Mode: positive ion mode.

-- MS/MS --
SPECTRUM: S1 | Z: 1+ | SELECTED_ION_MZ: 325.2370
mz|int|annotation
71.0858|12|C5H11+
81.0701|16|C6H9+
95.0855|19|C7H11+
97.1012|16|C7H13+
107.0855|12|C8H11+
109.1011|14|C8H13+
123.1168|12|C9H15+
125.0960|11|C8H13O+
293.2111|100|C18H29O3+
307.2297|16|
Assignment: Composition C19H33O4+; not identified further. tR 423 s.

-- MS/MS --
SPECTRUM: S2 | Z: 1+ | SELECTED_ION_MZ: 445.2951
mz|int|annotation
69.0702|100|C5H9+
81.0700|40|C6H9+
85.0285|42|C4H5O2+
95.0855|65|C7H11+
109.1012|26|C8H13+
121.1012|31|
123.1168|29|C9H15+
137.1324|83|C10H17+
173.1324|24|C13H17+
445.2956|45|C27H41O5+ precursor
Assignment: Best ion formula, uncertain: C27H41O5+. tR 424 s.

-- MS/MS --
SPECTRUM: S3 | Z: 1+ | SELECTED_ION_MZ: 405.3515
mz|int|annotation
95.0855|25|C7H11+
109.1012|19|C8H13+
121.1011|24|
123.1168|17|C9H15+
133.1011|15|
135.1167|15|
175.1481|20|C13H19+
189.1637|15|C14H21+
201.1637|22|C15H21+
405.3515|100|C30H45+ precursor
Assignment: Composition C30H45+; not identified further. tR 427 s.

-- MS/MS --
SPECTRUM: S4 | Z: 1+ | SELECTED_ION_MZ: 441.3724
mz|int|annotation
81.0700|69|C6H9+
95.0855|100|C7H11+
107.0854|52|C8H11+
109.1012|87|C8H13+
121.1011|69|
123.1168|67|C9H15+
135.1167|69|
137.1325|44|C10H17+
189.1638|44|C14H21+
191.1793|80|C14H23+
Assignment: [M+H]+ of C30H48O2. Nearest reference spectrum 22-Hydoxy-2-hopen-1-one, CC(C)(O)C1CCC2(C)C1CCC1(C)C2CCC2C3(C)C(=O)C=CC(C)(C)C3CCC21C; the fit is partial, so an isomer is as likely. tR 427 s.

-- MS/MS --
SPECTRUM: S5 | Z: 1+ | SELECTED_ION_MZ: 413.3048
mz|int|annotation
93.0699|18|C7H9+
95.0855|16|C7H11+
99.0440|33|C5H7O2+
107.0855|26|C8H11+
121.1011|19|
133.1010|20|
159.1167|15|
301.2161|81|C20H29O2+
395.2940|20|C27H39O2+
413.3049|100|C27H41O3+ precursor
Assignment: Composition C27H41O3+; not identified further. tR 431 s.

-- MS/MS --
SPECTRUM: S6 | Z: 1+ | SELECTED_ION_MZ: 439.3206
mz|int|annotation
81.0700|40|C6H9+
95.0855|100|C7H11+
107.0854|45|C8H11+
109.1011|63|C8H13+
119.0855|34|C9H11+
121.1011|50|
123.1167|30|C9H15+
133.1011|36|
147.1167|33|
309.2213|46|
Assignment: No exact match. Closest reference: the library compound, CC(=CCCC(C)C1CCC2(C)C3=CCC4C(C)(C)C(=O)CCC4(C)C3CCC12C)C(=O)O ([M+H]+ 455.3520), shifted by -16.0313 (-CH4). So [M+H]+ of C29H42O3. The scaffold is a hypothesis. tR 432 s.

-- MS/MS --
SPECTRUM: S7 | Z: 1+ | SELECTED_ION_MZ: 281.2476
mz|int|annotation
57.0704|84|C4H9+
67.0546|47|C5H7+
69.0702|36|C5H9+
71.0858|79|C5H11+
81.0700|100|C6H9+
95.0855|54|C7H11+
107.0854|34|C8H11+
109.1012|39|C8H13+
123.1167|38|C9H15+
141.1272|47|C9H17O+
Assignment: Composition C18H33O2+; not identified further. Possibly formed in the source. tR 432 s.

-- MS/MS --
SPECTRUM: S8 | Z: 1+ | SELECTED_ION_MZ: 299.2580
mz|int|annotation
57.0704|54|C4H9+
69.0702|87|C5H9+
81.0700|76|C6H9+
83.0856|77|C6H11+
95.0855|100|C7H11+
97.1012|66|C7H13+
109.1012|85|C8H13+
111.1168|42|C8H15+
123.1167|65|C9H15+
175.0389|58|
Assignment: Composition C18H35O3+; not identified further. tR 433 s.

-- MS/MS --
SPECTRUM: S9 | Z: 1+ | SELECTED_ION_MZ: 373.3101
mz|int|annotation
93.0699|27|C7H9+
95.0855|28|C7H11+
107.0855|22|C8H11+
109.1012|15|C8H13+
121.1011|35|
133.1011|14|
203.1794|51|C15H23+
243.2106|26|C18H27+
261.2213|45|C18H29O+
373.3101|100|C25H41O2+ precursor
Assignment: Composition C25H41O2+; not identified further. tR 434 s.

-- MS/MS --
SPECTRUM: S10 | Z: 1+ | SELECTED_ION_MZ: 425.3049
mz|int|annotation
69.0702|100|C5H9+
81.0700|50|C6H9+
83.0857|41|C6H11+
93.0699|26|C7H9+
95.0855|68|C7H11+
107.0855|45|C8H11+
109.1012|49|C8H13+
121.1011|41|
135.1168|31|
161.1324|30|C12H17+
Assignment: Composition C28H41O3+; not identified further. tR 434 s.

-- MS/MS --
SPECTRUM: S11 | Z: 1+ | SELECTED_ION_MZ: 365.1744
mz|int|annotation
69.0701|4|C5H9+
81.0698|4|C6H9+
95.0855|6|C7H11+
105.0334|13|C7H5O+
107.0853|4|C8H11+
135.0806|5|C9H11O+
231.0650|33|C13H11O4+
249.0757|23|
309.1118|100|C19H17O4+
365.1757|4|C23H25O4+ precursor
Assignment: Likely formula C23H24O4 ([M+H]+, ion C23H25O4+). tR 438 s.

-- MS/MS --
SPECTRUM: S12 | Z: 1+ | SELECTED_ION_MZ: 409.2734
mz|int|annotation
69.0702|57|C5H9+
81.0700|76|C6H9+
95.0855|100|C7H11+
107.0855|54|C8H11+
109.1012|74|C8H13+
121.1011|57|
123.1167|42|C9H15+
135.1167|46|
177.0910|47|C11H13O2+
189.1637|85|C14H21+
Assignment: Best ion formula, uncertain: C27H37O3+. tR 439 s.

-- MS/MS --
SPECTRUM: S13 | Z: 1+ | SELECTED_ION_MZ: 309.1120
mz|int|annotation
81.0700|18|C6H9+
95.0856|19|C7H11+
105.0334|13|C7H5O+
107.0855|11|C8H11+
109.1013|12|
135.0804|16|C9H11O+
207.0288|13|
231.0651|82|C13H11O4+
249.0756|71|
309.1122|100|C19H17O4+ precursor
Assignment: Composition C19H17O4+; not identified further. Possibly formed in the source. tR 441 s.

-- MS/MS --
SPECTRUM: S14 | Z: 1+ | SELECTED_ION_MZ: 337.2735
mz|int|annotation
55.0547|26|C4H7+
67.0546|54|C5H7+
69.0702|50|C5H9+
81.0700|84|C6H9+
83.0857|48|C6H11+
93.0699|28|C7H9+
95.0855|92|C7H11+
109.1012|55|C8H13+
123.1167|29|C9H15+
337.2711|100|C21H37O3+ precursor
Assignment: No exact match. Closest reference: FA 18:1;O methyl ester ([M+H-H2O]+ 295.2632), shifted by +42.0106 (+C2H2O). That gives C21H37O3+. Treat the relationship as a lead only. tR 442 s.

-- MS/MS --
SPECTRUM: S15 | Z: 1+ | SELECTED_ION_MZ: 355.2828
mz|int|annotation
69.0702|50|C5H9+
81.0700|74|C6H9+
83.0857|37|C6H11+
95.0855|100|C7H11+
107.0855|39|C8H11+
109.1012|72|C8H13+
121.1011|48|
123.1168|39|C9H15+
245.2263|42|C18H29+
263.2369|40|C18H31O+
Assignment: Likely formula C21H38O4 ([M+H]+, ion C21H39O4+). tR 443 s.

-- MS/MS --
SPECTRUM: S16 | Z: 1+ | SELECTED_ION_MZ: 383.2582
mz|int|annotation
81.0701|18|C6H9+
95.0856|24|C7H11+
105.0335|100|C7H5O+
107.0855|15|C8H11+
109.1012|19|C8H13+
121.1009|15|
135.1168|13|
161.0961|14|C11H13O+
365.2466|17|C25H33O2+
383.2549|32|C25H35O3+ precursor
Assignment: Composition C25H35O3+; not identified further. tR 444 s.

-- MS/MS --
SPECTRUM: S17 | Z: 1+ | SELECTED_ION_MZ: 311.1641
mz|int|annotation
81.0700|21|C6H9+
95.0855|23|C7H11+
107.0491|16|C7H7O+
157.1012|16|C12H13+
195.1167|17|C15H15+
223.1118|17|C16H15O+
265.1586|23|C19H21O+
283.1690|16|C19H23O2+
293.1535|22|C20H21O2+
311.1641|100|C20H23O3+ precursor
Assignment: Composition C20H23O3+; not identified further. tR 445 s.

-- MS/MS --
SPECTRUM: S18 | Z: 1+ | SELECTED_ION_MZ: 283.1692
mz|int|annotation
69.0702|10|C5H9+
95.0854|12|C7H11+
107.0855|10|C8H11+
157.1011|9|C12H13+
195.1167|9|C15H15+
213.1273|8|C15H17O+
237.1635|10|C18H21+
255.1742|11|C18H23O+
265.1586|18|C19H21O+
283.1693|100|C19H23O2+ precursor
Assignment: Composition C19H23O2+; not identified further. tR 446 s.

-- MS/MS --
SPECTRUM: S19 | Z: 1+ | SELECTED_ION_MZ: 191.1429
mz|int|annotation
95.0855|18|C7H11+
107.0855|42|C8H11+
121.1011|41|
131.0855|15|C10H11+
133.1011|38|
135.1167|24|
147.1168|100|
149.1324|65|C11H17+
173.1324|43|C13H17+
191.1430|98|C13H19O+ precursor
Assignment: Composition C13H19O+; not identified further. tR 448 s.

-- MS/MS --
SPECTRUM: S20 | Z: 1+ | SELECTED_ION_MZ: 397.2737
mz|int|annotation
69.0702|4|C5H9+
175.0390|8|C10H7O3+
175.0752|6|C11H11O2+
189.0907|2|
205.0858|11|C12H13O3+
217.0860|100|C13H13O3+
273.1485|44|C17H21O3+
329.2110|3|
341.2110|16|C22H29O3+
397.2728|25|C26H37O3+ precursor
Assignment: Composition C26H37O3+; not identified further. tR 449 s.

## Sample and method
Source given for the study: environmental samples
Instrument: Q Exactive
Study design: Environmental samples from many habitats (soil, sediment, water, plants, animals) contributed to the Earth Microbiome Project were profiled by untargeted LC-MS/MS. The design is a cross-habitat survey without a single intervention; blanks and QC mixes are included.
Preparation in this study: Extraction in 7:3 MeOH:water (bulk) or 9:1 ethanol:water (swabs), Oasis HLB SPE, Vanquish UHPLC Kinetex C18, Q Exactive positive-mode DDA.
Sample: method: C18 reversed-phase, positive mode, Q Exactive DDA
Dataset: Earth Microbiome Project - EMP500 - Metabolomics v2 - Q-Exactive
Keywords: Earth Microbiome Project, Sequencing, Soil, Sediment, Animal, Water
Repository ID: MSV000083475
